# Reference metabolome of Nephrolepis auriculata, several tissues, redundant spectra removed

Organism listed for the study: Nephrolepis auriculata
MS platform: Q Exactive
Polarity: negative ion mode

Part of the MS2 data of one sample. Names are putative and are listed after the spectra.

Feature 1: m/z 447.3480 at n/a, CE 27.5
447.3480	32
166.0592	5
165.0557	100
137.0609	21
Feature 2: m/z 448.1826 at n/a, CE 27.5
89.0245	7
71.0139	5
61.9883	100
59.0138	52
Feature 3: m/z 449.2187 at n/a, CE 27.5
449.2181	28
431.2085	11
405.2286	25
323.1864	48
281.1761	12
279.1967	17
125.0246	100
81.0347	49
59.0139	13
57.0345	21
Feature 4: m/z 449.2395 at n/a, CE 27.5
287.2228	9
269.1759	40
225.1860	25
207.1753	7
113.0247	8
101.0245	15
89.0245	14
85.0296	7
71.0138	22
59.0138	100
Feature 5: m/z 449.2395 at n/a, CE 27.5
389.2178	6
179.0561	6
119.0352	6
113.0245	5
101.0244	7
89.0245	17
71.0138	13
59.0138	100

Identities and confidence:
1 (447.3480): The ion is C28H47O4-.
Annotated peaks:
447.3480 C28H47O4- (precursor)
165.0557 C9H9O3-
137.0609 C8H9O2-
2 (448.1826): The ion is best explained as C19H30NO11-.
Annotated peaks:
89.0245 C3H5O3-
71.0139 C3H3O2-
59.0138 C2H3O2-
3 (449.2187): The ion is C24H33O8-. Confidence 0.97.
Annotated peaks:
449.2181 C24H33O8- (precursor)
431.2085 C24H31O7- loss of H2O
405.2286 C23H33O6- loss of CO2
323.1864 C18H27O5- loss of C6H6O3
281.1761 C16H25O4- loss of C8H8O4
279.1967 C17H27O3- loss of C7H6O5
125.0246 C6H5O3-
81.0347 C5H5O-
59.0139 C2H3O2-
57.0345 C3H5O-
4 (449.2395): C21H37O10-; most likely C21H38O10 as [M-H]-. No structure assigned. Class: Prenol lipids.
Annotated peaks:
287.2228 C16H31O4- loss of C5H6O6
269.1759 C15H25O4- loss of C6H12O6
225.1860 C14H25O2-
207.1753 C14H23O-
113.0247 C5H5O3-
101.0245 C4H5O3-
89.0245 C3H5O3-
85.0296 C4H5O2-
71.0138 C3H3O2-
59.0138 C2H3O2-
5 (449.2395): The ion is C21H37O10-.
Annotated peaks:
179.0561 C6H11O6-
119.0352 C4H7O4-
113.0245 C5H5O3-
101.0244 C4H5O3-
89.0245 C3H5O3-
71.0138 C3H3O2-
59.0138 C2H3O2-
Structure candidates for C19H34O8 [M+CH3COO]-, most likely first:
0.09 7-Megastigmene-3,6,9-triol 9-glucoside, CC(C=CC1(O)C(C)CC(O)CC1(C)C)OC1OC(CO)C(O)C(O)C1O
0.04 Rehmaionoside B, CC(O)C=CC1(O)C(C)(C)CCCC1(C)OC1OC(CO)C(O)C(O)C1O
0.87 not listed
